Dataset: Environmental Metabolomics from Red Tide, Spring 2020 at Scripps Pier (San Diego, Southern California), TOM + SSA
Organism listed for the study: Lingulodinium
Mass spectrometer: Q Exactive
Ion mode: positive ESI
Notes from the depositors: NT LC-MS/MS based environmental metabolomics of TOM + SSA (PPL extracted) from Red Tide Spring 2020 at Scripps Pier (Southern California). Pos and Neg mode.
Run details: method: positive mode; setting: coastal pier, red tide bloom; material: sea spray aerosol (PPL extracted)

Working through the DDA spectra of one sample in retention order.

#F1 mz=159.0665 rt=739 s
77.0141 ... 47 <C4HN2+ loss of C4H6N2>
81.0453 ... 23 <C4H5N2+ loss of C4H2N2>
91.0296 ... 91 <C5H3N2+ loss of C3H4N2>
105.0452 ... 60 <C6H5N2+ loss of C2H2N2>
107.0605 ... 21
109.0401 ... 37
113.0601 ... 20
118.0403 ... 162 <C6H4N3+ loss of C2H3N>
119.0482 ... 39 <C6H5N3+•>
132.0558 ... 265 <C7H6N3+ loss of HCN>
133.0513 ... 38 <C6H5N4+ loss of C2H2>
136.0506 ... 114
150.0661 ... 44
159.0666 ... 999 <precursor>
Annotation: The ion is C8H7N4+. (p = 0.94)

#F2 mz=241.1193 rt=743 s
118.0405 ... 95 <C6H4N3+ loss of C6H9N3>
122.0714 ... 155 <C6H8N3+ loss of C6H5N3>
132.0559 ... 109 <C7H6N3+ loss of C5H7N3>
146.0719 ... 97 <C8H8N3+ loss of C4H5N3>
159.0665 ... 514 <C8H7N4+ loss of C4H6N2>
160.0744 ... 163 <C8H8N4+•>
161.0822 ... 163 <C8H9N4+ loss of C4H4N2>
173.0824 ... 203 <C9H9N4+ loss of C3H4N2>
187.0976 ... 136 <C10H11N4+ loss of C2H2N2>
200.0931 ... 999 <C10H10N5+ loss of C2H3N>
201.1008 ... 206 <C10H11N5+•>
214.1087 ... 218 <C11H12N5+ loss of HCN>
218.1044 ... 80
241.1200 ... 911 <precursor>
Annotation: The ion is C12H13N6+. Another ion of the same compound would help confirm this. (p = 0.91)

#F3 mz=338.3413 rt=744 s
81.0705 ... 288 <C6H9+>
83.0861 ... 458 <C6H11+>
95.0860 ... 330 <C7H11+>
97.1017 ... 437 <C7H13+>
109.1015 ... 201 <C8H13+>
111.0808 ... 132 <C7H11O+>
111.1171 ... 195 <C8H15+>
114.0916 ... 135 <C6H12NO+>
121.1014 ... 205 <C9H13+>
135.1170 ... 261 <C10H15+>
149.1326 ... 195 <C11H17+ loss of C11H27NO>
303.3046 ... 334
321.3151 ... 354
338.3416 ... 999 <precursor>
Annotation: C22H44NO+; most likely C22H43NO as [M+H]+. No structure assigned. Likely class: Fatty Acyls. (p = 0.97)

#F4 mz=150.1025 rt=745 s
82.0657 ... 96 <C5H8N+ loss of C3H4N2>
95.0608 ... 67 <C5H7N2+ loss of C3H5N>
97.0766 ... 92 <C5H9N2+ loss of C3H3N>
107.0608 ... 151 <C6H7N2+ loss of C2H5N>
108.0562 ... 126 <C5H6N3+ loss of C3H6>
109.0638 ... 146 <C5H7N3+•>
109.0767 ... 444 <C6H9N2+ loss of C2H3N>
110.0844 ... 168
122.0716 ... 59 <C6H8N3+ loss of C2H4>
123.0919 ... 169 <C7H11N2+ loss of HCN>
124.0872 ... 98 <C6H10N3+ loss of C2H2>
133.0761 ... 49 <C8H9N2+ loss of NH3>
141.0534 ... 181
150.1026 ... 999 <precursor>
Annotation: The ion is C8H12N3+. (p = 0.97)
